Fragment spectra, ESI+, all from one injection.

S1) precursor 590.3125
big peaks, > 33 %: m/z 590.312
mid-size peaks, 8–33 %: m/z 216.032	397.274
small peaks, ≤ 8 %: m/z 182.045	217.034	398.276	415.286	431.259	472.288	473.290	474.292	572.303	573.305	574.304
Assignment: Ion C30H49NNaO7S+, likely [M+Na]+ of C30H49NO7S; structure open. Class: Steroids and steroid derivatives. (p = 0.95). Retention 386 s.
Annotated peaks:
  572.303 C30H47NNaO6S+ loss of H2O
  590.312 precursor

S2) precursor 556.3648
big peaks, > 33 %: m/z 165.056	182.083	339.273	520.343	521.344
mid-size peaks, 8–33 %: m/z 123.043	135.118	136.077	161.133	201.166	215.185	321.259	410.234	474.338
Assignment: Tyr-DCA, CC(CCC(=O)NC(Cc1ccc(O)cc1)C(=O)O)C1CCC2C3CCC4CC(O)CCC4(C)C3CC(O)C12C or a close isomer (C33H49NO6, [M+H]+). Class: Steroids and steroid derivatives. (p = 0.92). Retention 317 s.
Structure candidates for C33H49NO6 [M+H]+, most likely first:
  Tyr-DCA, CC(CCC(=O)NC(Cc1ccc(O)cc1)C(=O)O)C1CCC2C3CCC4CC(O)CCC4(C)C3CC(O)C12C: 41%
  Tyr-CDCA, CC(CCC(=O)NC(Cc1ccc(O)cc1)C(=O)O)C1CCC2C3C(O)CC4CC(O)CCC4(C)C3CCC12C: 8%
  not listed: 51%
Annotated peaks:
  123.043 C7H7O2+
  135.118 C10H15+
  136.077 C8H10NO+
  161.133 C12H17+
  165.056 C9H9O3+
  182.083 C9H12NO3+
  201.166 C15H21+
  321.259 C24H33+
  339.273 C24H35O+
  410.234 C25H32NO4+ loss of C8H18O2
  474.338 C32H44NO2+ loss of CH6O4
  520.343 C33H46NO4+ loss of 2 H2O

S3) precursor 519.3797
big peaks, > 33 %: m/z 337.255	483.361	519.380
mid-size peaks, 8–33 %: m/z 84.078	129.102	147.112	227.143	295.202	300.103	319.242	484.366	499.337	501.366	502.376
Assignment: Ion formula C30H51N2O5+; adduct and structure open. Class: Steroids and steroid derivatives. (p = 0.95). Retention 236 s.
Annotated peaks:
  129.102 C6H13N2O+
  147.112 C6H15N2O2+
  295.202 C16H27N2O3+
  319.242 C19H31N2O2+
  483.361 C30H47N2O3+ loss of 2 H2O
  501.366 C30H49N2O4+ loss of H2O
  519.380 precursor

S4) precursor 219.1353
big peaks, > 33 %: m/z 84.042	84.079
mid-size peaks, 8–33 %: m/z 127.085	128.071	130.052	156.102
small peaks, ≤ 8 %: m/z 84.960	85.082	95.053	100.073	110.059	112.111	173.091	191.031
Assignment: Ion C9H19N2O4+, likely [M+H]+ of C9H18N2O4; structure open. Class: Carboxylic acids and derivatives. (p = 0.98). Retention 108 s.
Structure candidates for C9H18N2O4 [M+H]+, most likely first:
  3-hydroxypropionyl lysine, NCCCCC(NC(=O)CCO)C(=O)O: 11%
  2-(5-aminopentanoylamino)-3-hydroxybutanoic acid, CC(O)C(NC(=O)CCCCN)C(=O)O: 3%
  not listed: 86%
Annotated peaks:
  84.079 C5H10N+ loss of C4H9NO4
  112.111 C7H14N+ loss of C2H5NO4
  128.071 C6H10NO2+ loss of C3H9NO2
  130.052 C5H8NO3+ loss of C4H11NO
  156.102 C8H14NO2+ loss of CH5NO2
  173.091 C7H13N2O3+ loss of C2H6O

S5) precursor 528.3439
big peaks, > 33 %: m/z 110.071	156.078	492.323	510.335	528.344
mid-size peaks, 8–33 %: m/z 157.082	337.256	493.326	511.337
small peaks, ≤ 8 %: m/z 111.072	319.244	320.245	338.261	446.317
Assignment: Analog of His-HDCA (CC(CCC(=O)NC(Cc1c[nH]cn1)C(=O)O)C1CCC2C3CC(O)C4CC(O)CCC4(C)C3CCC12C); mass difference -2.0157, -H2. Likely C30H45N3O5, observed as [M+H]+. Most simply two fewer hydrogens (one more ring or double bond), position undetermined. Treat the relationship as a lead only. Retention 236 s.
Annotated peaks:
  110.071 C5H8N3+
  156.078 C6H10N3O2+
  319.244 C24H31+
  320.245 C16H34NO5+
  337.256 C24H33O+ loss of C6H13N3O4
  446.317 C29H40N3O+ loss of CH6O4
  492.323 C30H42N3O3+ loss of 2 H2O
  510.335 C30H44N3O4+ loss of H2O
  528.344 precursor

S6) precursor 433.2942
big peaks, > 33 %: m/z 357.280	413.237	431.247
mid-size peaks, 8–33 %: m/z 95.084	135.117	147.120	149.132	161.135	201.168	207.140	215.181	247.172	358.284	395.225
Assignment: Ion formula C24H42NaO5+; adduct and structure open. This ion alone may not settle the call. (p = 0.96). Retention 365 s.
Annotated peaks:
  135.117 C10H15+
  161.135 C12H17+
  207.140 C13H19O2+
  215.181 C16H23+
  247.172 C16H23O2+ loss of C8H19NaO3

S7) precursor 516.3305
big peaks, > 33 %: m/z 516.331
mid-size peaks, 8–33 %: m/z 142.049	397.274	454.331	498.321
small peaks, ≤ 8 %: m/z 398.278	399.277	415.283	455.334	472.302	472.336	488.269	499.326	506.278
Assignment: Neutral formula C28H47NO6 ([M+Na]+); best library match Thr-DCA, SMILES CC(O)C(NC(=O)CCC(C)C1CCC2C3CCC4CC(O)CCC4(C)C3CC(O)C12C)C(=O)O. Retention 310 s.
Annotated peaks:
  454.331 C27H45NNaO3+ loss of CH2O3
  472.336 C27H47NNaO4+ loss of CO2
  498.321 C28H45NNaO5+ loss of H2O
  516.331 precursor

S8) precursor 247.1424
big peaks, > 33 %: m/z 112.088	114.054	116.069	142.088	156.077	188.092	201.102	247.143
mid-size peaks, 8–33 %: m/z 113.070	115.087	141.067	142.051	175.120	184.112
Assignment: Ion formula probably C9H19N4O4+. Class: Carboxylic acids and derivatives. (p = 0.54). Retention 97 s.
Annotated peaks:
  112.088 C5H10N3+ loss of C4H9NO4
  113.070 C5H9N2O+ loss of C4H10N2O3
  114.054 C5H8NO2+ loss of C4H11N3O2
  115.087 C5H11N2O+ loss of C4H8N2O3
  141.067 C6H9N2O2+ loss of C3H10N2O2
  142.051 C6H8NO3+ loss of C3H11N3O
  142.088 C7H12NO2+ loss of C2H7N3O2
  156.077 C6H10N3O2+ loss of C3H9NO2
  175.120 C6H15N4O2+ loss of C3H4O2
  188.092 C8H14NO4+ loss of CH5N3
  247.143 precursor

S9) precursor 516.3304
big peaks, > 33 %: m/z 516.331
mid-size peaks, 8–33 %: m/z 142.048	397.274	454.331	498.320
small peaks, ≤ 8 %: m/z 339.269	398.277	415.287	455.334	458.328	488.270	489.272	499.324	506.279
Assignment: Level 2: Thr-DCA | C28H47NO6 | [M+Na]+ | CC(O)C(NC(=O)CCC(C)C1CCC2C3CCC4CC(O)CCC4(C)C3CC(O)C12C)C(=O)O Stereochemistry is not determined. Retention 311 s.
Annotated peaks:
  142.048 C4H9NNaO3+
  454.331 C27H45NNaO3+ loss of CH2O3
  498.320 C28H45NNaO5+ loss of H2O
  516.331 precursor

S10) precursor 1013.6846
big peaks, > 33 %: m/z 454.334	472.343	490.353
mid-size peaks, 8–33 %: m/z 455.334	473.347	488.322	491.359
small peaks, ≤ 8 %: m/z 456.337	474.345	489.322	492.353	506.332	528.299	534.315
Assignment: [2M+H]+, C28H46N2O6, CC(CCC(=O)NC(CC(N)=O)C(=O)O)C1CCC2C3C(O)CC4CC(O)CCC4(C)C3CCC12C, Asn-UDCA [level 2]. Retention 356 s.

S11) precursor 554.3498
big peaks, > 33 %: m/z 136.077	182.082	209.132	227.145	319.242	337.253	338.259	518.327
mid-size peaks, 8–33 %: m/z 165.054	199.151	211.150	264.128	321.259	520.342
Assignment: Ion formula C33H48NO6+; adduct and structure open. Class: Steroids and steroid derivatives. (p = 1.00). Retention 314 s.
Annotated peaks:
  136.077 C8H10NO+
  165.054 C9H9O3+
  182.082 C9H12NO3+
  209.132 C16H17+
  211.150 C16H19+
  227.145 C16H19O+
  319.242 C24H31+
  321.259 C24H33+
  337.253 C24H33O+
  518.327 C33H44NO4+ loss of 2 H2O

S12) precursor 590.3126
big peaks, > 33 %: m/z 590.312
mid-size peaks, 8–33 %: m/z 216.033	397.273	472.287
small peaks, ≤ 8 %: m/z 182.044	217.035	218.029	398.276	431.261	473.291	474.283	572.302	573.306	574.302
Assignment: Ion C30H49NNaO7S+, likely [M+Na]+ of C30H49NO7S; structure open. Class: Steroids and steroid derivatives. (p = 0.95). Retention 387 s.
Annotated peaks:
  572.302 C30H47NNaO6S+ loss of H2O
  590.312 precursor

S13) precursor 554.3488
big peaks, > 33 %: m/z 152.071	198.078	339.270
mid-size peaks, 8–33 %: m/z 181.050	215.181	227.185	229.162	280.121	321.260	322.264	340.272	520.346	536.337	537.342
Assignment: Ion formula C33H48NO6+; adduct and structure open. Class: Steroids and steroid derivatives. (p = 1.00). Retention 319 s.
Annotated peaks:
  152.071 C8H10NO2+
  181.050 C9H9O4+
  198.078 C9H12NO4+
  215.181 C16H23+
  229.162 C16H21O+
  280.121 C14H18NO5+
  321.260 C24H33+
  339.270 C24H35O+
  536.337 C33H46NO5+ loss of H2O

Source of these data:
Instrument: maXis
This injection: material: synthetic conjugated bile acid mixture (bile acids CA, CDCA, DCA, HDCA, UDCA, muricholic acids with amino acids); run type: standard; method: maXis Q-ToF LC-MS/MS
Data set: Synthetic Conjugated Bile Acid Mixtures qtof
Repository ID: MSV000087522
